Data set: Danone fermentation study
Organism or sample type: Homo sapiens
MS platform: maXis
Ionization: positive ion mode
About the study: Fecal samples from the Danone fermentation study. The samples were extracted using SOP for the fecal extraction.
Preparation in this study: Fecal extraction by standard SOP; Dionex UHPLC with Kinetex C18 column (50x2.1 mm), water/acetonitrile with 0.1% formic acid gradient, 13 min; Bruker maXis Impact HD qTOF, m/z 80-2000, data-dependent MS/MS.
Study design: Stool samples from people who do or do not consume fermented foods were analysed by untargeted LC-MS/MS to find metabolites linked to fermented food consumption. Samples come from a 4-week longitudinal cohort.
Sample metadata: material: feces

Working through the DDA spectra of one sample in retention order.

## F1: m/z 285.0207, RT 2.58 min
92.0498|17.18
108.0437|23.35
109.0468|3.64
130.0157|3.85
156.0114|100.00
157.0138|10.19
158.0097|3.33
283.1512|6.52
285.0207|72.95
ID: Fragment formulas: 156.0114 C6H6NO2S+, 108.0437 C6H6NO+, 92.0498 C6H6N+. [M+H]+ of C10H9ClN4O2S: Sulfachloropyridazine, Nc1ccc(S(=O)(=O)Nc2ccc(Cl)nn2)cc1.
Possible structures for C10H9ClN4O2S [M+H]+ (probability): Sulfachloropyridazine, Nc1ccc(S(=O)(=O)Nc2ccc(Cl)nn2)cc1: 90% | Sulfaclozine, Nc1ccc(S(=O)(=O)Nc2cncc(Cl)n2)cc1: 4% | something else: 6%

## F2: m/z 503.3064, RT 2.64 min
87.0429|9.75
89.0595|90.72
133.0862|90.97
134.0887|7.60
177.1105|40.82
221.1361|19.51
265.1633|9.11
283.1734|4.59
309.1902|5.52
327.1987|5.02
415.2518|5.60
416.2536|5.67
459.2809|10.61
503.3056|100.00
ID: Main product ions: 459.2809 C20H43O11+, 309.1902 C14H29O7+, 133.0862 C6H13O3+, 89.0595 C4H9O2+. [M+H]+ of C22H46O12: undecaethylene glycol, OCCOCCOCCOCCOCCOCCOCCOCCOCCOCCOCCO.
Possible structures for C22H46O12 [M+H]+ (probability): undecaethylene glycol, OCCOCCOCCOCCOCCOCCOCCOCCOCCOCCOCCO: 94% | something else: 6%

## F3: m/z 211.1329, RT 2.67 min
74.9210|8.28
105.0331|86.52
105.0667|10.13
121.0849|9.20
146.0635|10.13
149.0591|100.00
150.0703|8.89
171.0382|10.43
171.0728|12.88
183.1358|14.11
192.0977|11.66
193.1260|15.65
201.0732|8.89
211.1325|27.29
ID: Ion formula C12H19O3+; adduct and structure open.

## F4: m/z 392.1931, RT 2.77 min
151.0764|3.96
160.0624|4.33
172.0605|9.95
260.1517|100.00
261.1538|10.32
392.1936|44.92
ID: Ion C18H26N5O5+, likely [M+H]+ of C18H25N5O5; structure open. Class: Purine nucleosides.
Possible structures for C18H25N5O5 [M+H]+ (probability): CCCCCC(O)c1cnc2c3ncn(C4OC(CO)C(O)C4O)c3ncn12 (in silico): 19% | CCCCCC(O)C#Cc1nc(N)c2ncn(C3OC(CO)C(O)C3O)c2n1: 12% | something else: 69%

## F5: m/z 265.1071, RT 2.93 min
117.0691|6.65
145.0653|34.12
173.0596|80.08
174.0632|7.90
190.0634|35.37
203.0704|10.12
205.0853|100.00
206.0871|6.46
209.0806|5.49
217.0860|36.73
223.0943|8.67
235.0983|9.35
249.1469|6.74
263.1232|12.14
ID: Ion formula C14H17O5+; adduct and structure open.
Possible structures for C14H16O5 [M+H]+ (probability): COC(=O)C=CC=Cc1cc(OC)c(O)c(OC)c1: 13% | something else: 87%

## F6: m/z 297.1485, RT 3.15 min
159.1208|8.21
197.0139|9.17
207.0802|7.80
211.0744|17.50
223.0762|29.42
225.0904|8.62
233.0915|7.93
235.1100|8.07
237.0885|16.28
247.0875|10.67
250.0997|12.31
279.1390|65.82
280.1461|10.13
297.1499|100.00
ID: Ion formula C19H21O3+; adduct and structure open.

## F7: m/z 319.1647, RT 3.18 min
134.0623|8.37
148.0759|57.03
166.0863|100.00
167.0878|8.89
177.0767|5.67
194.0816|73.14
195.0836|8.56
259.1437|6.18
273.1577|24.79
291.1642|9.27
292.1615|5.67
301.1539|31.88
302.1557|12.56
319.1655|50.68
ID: Ion C17H23N2O4+, likely [M+H]+ of C17H22N2O4; structure open.

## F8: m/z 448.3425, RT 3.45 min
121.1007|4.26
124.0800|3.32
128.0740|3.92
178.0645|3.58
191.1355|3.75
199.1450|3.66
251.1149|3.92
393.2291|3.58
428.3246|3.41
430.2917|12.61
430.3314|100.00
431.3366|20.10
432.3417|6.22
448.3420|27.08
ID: Ion formula C27H46NO4+; adduct and structure open. Class: Steroids and steroid derivatives.

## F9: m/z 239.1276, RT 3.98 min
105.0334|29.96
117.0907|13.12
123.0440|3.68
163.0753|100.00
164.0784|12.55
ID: Assigned ions: 163.0753 C10H11O2+, 117.0907 C6H13O2+, 105.0334 C7H5O+. Ion C13H19O4+, likely [M+H]+ of C13H18O4; structure open.
Possible structures for C13H18O4 [M+H]+ (probability): 1-(2-hydroxypropoxy)propan-2-yl benzoate, CC(O)COCC(C)OC(=O)c1ccccc1: 30% | 3-(3-hydroxypropoxy)propyl benzoate, O=C(OCCCOCCCO)c1ccccc1: 12% | 2-(2-hydroxypropoxy)propyl benzoate, CC(O)COC(C)COC(=O)c1ccccc1: 6% | 1-(1-hydroxypropan-2-yloxy)propan-2-yl benzoate, CC(CO)OCC(C)OC(=O)c1ccccc1: 6% | 2-(1-hydroxypropan-2-yloxy)propyl benzoate, CC(CO)OC(C)COC(=O)c1ccccc1: 3% | something else: 43%

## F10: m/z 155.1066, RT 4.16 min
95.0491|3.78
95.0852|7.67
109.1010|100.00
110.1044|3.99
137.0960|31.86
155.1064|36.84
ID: Ion C9H15O2+, likely [M+H]+ of C9H14O2; structure open.
Possible structures for C9H14O2 [M+H]+ (probability): 2-nonen-4-olide, CCCCCC1C=CC(=O)O1: 43% | 2-butan-2-yl-2,3-dihydropyran-6-one, CCC(C)C1CC=CC(=O)O1: 5% | 2-butyl-3-methyl-2H-furan-5-one, CCCCC1OC(=O)C=C1C: 3% | something else: 49%

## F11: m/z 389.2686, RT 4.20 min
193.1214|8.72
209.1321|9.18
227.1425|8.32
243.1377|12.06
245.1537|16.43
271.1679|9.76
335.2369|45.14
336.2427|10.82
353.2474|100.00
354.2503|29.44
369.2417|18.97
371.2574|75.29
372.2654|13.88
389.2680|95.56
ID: Ion formula C24H37O4+; adduct and structure open.

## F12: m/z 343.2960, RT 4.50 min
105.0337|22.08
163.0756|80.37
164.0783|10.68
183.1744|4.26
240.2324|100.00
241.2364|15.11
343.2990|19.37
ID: Ion formula C19H39N2O3+; adduct and structure open.

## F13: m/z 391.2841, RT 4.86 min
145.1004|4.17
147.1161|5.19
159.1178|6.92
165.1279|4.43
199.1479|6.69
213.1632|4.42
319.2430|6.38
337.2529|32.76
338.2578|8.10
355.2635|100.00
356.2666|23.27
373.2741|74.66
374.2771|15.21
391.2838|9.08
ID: Assigned ions: 373.2741 C24H37O3+, 355.2635 C24H35O2+, 337.2529 C24H33O+, 319.2430 C24H31+, 199.1479 C15H19+, 147.1161 C11H15+. Ion formula C24H39O4+; adduct and structure open. Class: Steroids and steroid derivatives. May be an in-source fragment.

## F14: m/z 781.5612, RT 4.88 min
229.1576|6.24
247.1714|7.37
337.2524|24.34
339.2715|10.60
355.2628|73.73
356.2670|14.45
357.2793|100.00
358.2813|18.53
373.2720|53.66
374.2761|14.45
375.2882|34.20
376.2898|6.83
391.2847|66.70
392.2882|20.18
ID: Ion formula C48H77O8+; adduct and structure open. Class: Steroids and steroid derivatives.

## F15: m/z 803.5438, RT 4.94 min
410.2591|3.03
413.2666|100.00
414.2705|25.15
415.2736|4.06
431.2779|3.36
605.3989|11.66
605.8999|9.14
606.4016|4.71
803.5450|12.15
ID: Ion formula C48H76NaO8+; adduct and structure open.

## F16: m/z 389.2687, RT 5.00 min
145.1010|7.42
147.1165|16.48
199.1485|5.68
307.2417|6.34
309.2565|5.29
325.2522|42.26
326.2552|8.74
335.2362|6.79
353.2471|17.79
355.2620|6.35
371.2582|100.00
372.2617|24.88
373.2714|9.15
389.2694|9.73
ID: Fragments: 371.2582 C24H35O3+, 325.2522 C23H33O+. Ion formula C24H37O4+; adduct and structure open.

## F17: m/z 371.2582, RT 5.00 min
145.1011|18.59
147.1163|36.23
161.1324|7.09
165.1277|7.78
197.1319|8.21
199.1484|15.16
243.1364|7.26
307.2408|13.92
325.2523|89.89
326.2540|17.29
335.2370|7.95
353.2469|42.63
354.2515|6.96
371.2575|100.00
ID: Ion formula C24H35O3+; adduct and structure open.

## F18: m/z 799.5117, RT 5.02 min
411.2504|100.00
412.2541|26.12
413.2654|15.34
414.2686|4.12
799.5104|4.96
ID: Ion formula C48H72NaO8+; adduct and structure open.

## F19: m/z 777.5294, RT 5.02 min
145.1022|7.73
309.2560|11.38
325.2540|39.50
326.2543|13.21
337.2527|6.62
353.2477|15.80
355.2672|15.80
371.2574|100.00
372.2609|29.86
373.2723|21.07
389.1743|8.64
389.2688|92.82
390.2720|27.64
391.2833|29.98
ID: Main product ions: 391.2833 C24H39O4+, 389.2688 C24H37O4+, 389.1743 C25H25O4+, 373.2723 C24H37O3+, 371.2574 C24H35O3+, 353.2477 C24H33O2+. Ion formula C48H73O8+; adduct and structure open. Class: Steroids and steroid derivatives.

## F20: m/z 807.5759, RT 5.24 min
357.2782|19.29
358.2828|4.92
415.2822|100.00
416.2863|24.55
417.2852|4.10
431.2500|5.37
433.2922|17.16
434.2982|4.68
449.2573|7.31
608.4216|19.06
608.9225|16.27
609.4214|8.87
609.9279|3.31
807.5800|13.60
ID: Ion formula C48H80NaO8+; adduct and structure open.

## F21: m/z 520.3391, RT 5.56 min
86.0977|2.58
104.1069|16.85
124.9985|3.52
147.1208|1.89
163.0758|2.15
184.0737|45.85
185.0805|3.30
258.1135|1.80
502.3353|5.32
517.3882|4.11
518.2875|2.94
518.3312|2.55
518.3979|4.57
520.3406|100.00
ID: Fragment formulas: 185.0805 C9H13O4+, 184.0737 C5H15NO4P+, 104.1069 C5H14NO+. Lipid: LPC 18:2 (C26H50NO7P, [M+H]+).

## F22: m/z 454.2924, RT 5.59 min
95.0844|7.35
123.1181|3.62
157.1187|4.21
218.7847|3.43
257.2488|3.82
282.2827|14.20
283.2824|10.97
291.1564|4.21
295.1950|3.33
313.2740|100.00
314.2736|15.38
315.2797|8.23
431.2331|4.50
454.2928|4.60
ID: Fragments are those of a lysophosphatidylethanolamine. Mass fits LPE 16:0, C21H44NO7P, as [M+H]+.

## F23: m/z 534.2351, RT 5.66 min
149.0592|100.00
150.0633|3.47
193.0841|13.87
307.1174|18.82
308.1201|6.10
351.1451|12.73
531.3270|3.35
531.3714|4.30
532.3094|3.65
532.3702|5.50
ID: Best formula C20H37N7O6P2 as [M+H]+; not identified further.

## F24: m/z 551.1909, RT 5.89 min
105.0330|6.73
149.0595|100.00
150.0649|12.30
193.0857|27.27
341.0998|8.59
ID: Ion C30H31O10+, likely [M+H]+ of C30H30O10; structure open.
Possible structures for C30H30O10 [M+H]+ (probability): O=C(OCCOCCOC(=O)c1ccccc1C(=O)OCCOCCOC(=O)c1ccccc1)c1ccccc1 (in silico): 22% | something else: 78%

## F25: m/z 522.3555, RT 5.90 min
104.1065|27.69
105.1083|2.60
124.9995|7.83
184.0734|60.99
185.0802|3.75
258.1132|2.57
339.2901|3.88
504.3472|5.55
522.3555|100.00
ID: Lipid: LPC 18:1 (C26H52NO7P, [M+H]+). Double-bond position and branching are not determined.

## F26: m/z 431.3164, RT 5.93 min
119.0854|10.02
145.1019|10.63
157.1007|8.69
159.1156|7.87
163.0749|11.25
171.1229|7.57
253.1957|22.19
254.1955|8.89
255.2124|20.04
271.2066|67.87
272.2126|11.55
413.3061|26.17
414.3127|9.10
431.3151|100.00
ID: Ion formula C27H43O4+; adduct and structure open.

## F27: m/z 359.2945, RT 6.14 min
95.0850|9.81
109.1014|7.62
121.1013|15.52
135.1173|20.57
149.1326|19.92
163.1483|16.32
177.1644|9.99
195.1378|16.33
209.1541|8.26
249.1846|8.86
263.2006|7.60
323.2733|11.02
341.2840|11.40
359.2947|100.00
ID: Fragment formulas: 341.2840 C24H37O+, 195.1378 C12H19O2+, 163.1483 C12H19+, 149.1326 C11H17+, 135.1173 C10H15+, 121.1013 C9H13+. Ion formula C24H39O2+; adduct and structure open.

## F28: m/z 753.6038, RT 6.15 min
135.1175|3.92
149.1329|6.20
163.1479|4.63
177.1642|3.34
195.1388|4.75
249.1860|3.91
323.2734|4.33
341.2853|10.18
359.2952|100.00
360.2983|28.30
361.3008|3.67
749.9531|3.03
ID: Fragments: 359.2952 C24H39O2+, 149.1329 C11H17+. Ion formula C48H81O6+; adduct and structure open.

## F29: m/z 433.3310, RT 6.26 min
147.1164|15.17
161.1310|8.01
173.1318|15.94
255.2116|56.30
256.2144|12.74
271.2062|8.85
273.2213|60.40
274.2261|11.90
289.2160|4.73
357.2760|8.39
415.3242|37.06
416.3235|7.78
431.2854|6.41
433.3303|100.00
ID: Assigned ions: 273.2213 C19H29O+, 255.2116 C19H27+, 173.1318 C13H17+, 147.1164 C11H15+. Ion C27H45O4+, likely [M+H]+ of C27H44O4; structure open.

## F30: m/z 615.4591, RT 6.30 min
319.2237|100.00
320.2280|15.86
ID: Ion formula C36H64NaO6+; adduct and structure open. Class: Fatty Acyls.
